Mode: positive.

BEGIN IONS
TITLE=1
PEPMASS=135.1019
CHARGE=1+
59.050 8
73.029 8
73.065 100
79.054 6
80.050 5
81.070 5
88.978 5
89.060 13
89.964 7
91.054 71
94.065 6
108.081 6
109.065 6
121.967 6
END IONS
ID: Peaks explained: 89.060 C4H9O2+, 81.070 C6H9+, 73.065 C4H9O+, 73.029 C3H5O2+, 59.050 C3H7O+. C6H15O3+; most likely C6H14O3 as [M+H]+. No structure assigned. Likely class: Organooxygen compounds. RT 17 s.
Ranked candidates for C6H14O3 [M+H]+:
- 2-(2-Ethoxyethoxy)ethanol, CCOCCOCCO 0.62
- other 0.38

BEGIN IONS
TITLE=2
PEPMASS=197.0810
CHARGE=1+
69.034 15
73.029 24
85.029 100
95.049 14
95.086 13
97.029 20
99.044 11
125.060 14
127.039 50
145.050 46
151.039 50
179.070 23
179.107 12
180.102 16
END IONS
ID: Fragment formulas: 127.039 C6H7O3+, 85.029 C4H5O2+. Formula only (level 4): C10H12O4, [M+H]+. RT 19 s.

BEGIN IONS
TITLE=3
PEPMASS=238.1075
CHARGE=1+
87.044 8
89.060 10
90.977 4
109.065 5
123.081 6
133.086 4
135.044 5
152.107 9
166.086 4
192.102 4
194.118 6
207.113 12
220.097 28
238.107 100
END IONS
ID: Peaks explained: 220.097 C12H14NO3+, 152.107 C9H14NO+, 89.060 C4H9O2+. The ion is C12H16NO4+. RT 19 s.

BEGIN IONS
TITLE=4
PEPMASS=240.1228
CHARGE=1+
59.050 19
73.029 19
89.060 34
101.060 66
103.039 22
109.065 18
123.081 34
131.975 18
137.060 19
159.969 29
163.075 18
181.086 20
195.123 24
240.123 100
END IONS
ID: Fragments: 123.081 C8H11O+, 103.039 C4H7O3+, 101.060 C5H9O2+, 89.060 C4H9O2+. Tentative composition C12H18NO4+. RT 30 s.

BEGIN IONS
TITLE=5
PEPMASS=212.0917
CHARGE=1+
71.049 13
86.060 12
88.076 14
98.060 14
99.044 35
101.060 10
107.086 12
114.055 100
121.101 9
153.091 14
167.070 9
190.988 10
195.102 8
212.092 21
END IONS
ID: Main product ions: 153.091 C9H13O2+, 114.055 C5H8NO2+, 99.044 C5H7O2+, 98.060 C5H8NO+, 88.076 C4H10NO+, 71.049 C4H7O+. The ion is C10H14NO4+. RT 31 s.

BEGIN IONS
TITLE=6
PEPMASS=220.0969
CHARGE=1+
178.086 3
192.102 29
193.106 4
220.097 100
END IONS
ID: Fragment formulas: 192.102 C11H14NO2+, 178.086 C10H12NO2+. Tentative composition C12H14NO3+. RT 31 s.

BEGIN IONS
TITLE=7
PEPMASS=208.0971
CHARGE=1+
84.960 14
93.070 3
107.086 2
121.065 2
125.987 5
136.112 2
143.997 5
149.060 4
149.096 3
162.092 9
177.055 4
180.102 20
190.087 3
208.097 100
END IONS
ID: Fragments: 180.102 C10H14NO2+, 162.092 C10H12NO+. The ion is C11H14NO3+. RT 35 s.

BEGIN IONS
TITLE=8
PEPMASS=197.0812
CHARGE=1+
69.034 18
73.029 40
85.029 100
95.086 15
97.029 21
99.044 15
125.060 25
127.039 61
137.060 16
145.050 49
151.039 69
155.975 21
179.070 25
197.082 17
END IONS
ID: Assigned ions: 151.039 C8H7O3+, 145.050 C6H9O4+, 127.039 C6H7O3+, 125.060 C7H9O2+, 85.029 C4H5O2+, 73.029 C3H5O2+. Formula C10H12O4 ([M+H]+), rings plus double bonds: 5. No structure assigned. RT 40 s.

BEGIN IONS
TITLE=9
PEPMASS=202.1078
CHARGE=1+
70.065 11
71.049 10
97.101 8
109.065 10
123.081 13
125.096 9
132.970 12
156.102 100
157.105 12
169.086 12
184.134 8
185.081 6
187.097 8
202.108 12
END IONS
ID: Peaks explained: 156.102 C8H14NO2+, 123.081 C8H11O+. The ion is C9H16NO4+. Likely class: Carboxylic acids and derivatives. RT 53 s.

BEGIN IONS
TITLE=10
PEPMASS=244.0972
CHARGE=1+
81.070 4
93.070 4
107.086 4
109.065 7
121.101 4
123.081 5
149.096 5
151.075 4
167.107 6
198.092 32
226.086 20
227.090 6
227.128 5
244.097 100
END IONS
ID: Peaks explained: 226.086 C14H12NO2+, 198.092 C13H12NO+. C14H14NO3+; most likely C14H13NO3 as [M+H]+. No structure assigned. RT 56 s.

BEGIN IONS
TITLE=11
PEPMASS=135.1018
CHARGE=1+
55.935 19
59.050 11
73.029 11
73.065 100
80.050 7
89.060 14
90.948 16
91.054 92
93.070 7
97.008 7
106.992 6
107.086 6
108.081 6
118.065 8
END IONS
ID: Assigned ions: 89.060 C4H9O2+, 73.065 C4H9O+, 73.029 C3H5O2+, 59.050 C3H7O+. C6H15O3+; most likely C6H14O3 as [M+H]+. No structure assigned. RT 58 s.
Ranked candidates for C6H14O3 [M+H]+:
- 2-(2-Ethoxyethoxy)ethanol, CCOCCOCCO 0.61
- other 0.39

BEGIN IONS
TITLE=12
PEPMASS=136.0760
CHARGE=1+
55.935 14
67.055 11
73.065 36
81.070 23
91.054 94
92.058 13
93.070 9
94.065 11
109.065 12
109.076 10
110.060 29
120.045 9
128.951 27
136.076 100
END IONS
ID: Fragment formulas: 110.060 C6H8NO+, 91.054 C7H7+. The ion is C8H10NO+. RT 59 s.

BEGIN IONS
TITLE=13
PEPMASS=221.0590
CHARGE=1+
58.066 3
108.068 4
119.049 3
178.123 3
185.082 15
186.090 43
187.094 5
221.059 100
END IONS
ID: C10H10ClN4+; most likely C10H9ClN4 as [M+H]+. No structure assigned. RT 65 s.
Ranked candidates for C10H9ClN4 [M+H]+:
- 4-N-(5-chloropyrimidin-2-yl)benzene-1,4-diamine, Nc1ccc(Nc2ncc(Cl)cn2)cc1 0.27
- Nc1ccc(Nc2nccc(Cl)n2)cc1 (in silico) 0.12
- 4-N-(6-chloropyridazin-3-yl)benzene-1,4-diamine, Nc1ccc(Nc2ccc(Cl)nn2)cc1 0.03
- other 0.58

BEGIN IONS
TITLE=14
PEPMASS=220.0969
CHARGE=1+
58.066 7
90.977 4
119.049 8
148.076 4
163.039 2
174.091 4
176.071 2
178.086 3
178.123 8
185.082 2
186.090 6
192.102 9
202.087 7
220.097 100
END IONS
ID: Fragments: 202.087 C12H12NO2+, 192.102 C11H14NO2+, 119.049 C8H7O+, 58.066 C3H8N+. The ion is C12H14NO3+. RT 78 s.

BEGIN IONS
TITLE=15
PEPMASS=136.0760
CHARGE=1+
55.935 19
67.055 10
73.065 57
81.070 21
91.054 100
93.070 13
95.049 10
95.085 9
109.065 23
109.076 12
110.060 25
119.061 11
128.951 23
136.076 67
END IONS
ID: Main product ions: 110.060 C6H8NO+, 109.065 C7H9O+, 91.054 C7H7+. The ion is C8H10NO+. RT 94 s.

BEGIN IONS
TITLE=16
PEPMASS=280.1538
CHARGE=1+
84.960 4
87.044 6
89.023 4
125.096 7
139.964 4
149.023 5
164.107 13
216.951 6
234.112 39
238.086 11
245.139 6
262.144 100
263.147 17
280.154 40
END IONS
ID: Assigned ions: 262.144 C15H20NO3+, 234.112 C13H16NO3+, 164.107 C10H14NO+, 125.096 C8H13O+. The ion is C15H22NO4+. RT 113 s.

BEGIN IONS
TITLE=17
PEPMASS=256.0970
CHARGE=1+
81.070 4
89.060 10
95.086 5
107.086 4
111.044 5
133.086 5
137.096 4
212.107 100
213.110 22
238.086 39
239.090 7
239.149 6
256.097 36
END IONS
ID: Fragment formulas: 238.086 C15H12NO2+, 212.107 C14H14NO+, 111.044 C6H7O2+, 81.070 C6H9+. C15H14NO3+; most likely C15H13NO3 as [M+H]+. No structure assigned. RT 131 s.

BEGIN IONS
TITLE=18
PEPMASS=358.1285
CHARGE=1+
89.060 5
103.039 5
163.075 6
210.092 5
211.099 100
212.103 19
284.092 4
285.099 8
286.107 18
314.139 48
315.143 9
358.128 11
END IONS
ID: Level 4: C19H19NO6 | [M+H]+. RT 137 s.

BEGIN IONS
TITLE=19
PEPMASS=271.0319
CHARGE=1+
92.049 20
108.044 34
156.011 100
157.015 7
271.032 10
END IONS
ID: Assigned ions: 156.011 C6H6NO2S+, 108.044 C6H6NO+, 92.049 C6H6N+. [M+H]+ of sulfamethizole (C9H10N4O2S2); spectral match. Cc1nnc(NS(=O)(=O)c2ccc(N)cc2)s1. RT 154 s.

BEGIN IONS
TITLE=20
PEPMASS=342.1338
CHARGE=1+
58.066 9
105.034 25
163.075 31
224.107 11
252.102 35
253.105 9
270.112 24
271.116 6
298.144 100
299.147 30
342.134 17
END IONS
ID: Peaks explained: 298.144 C18H20NO3+, 252.102 C16H14NO2+, 163.075 C10H11O2+. Tentative composition C19H20NO5+. RT 160 s.

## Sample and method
Mass spectrometer: Q Exactive
Study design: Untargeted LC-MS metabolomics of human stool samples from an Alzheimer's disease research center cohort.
This injection: run type: pooled QC
Dataset: U19 Stanford ADRC Samples
Repository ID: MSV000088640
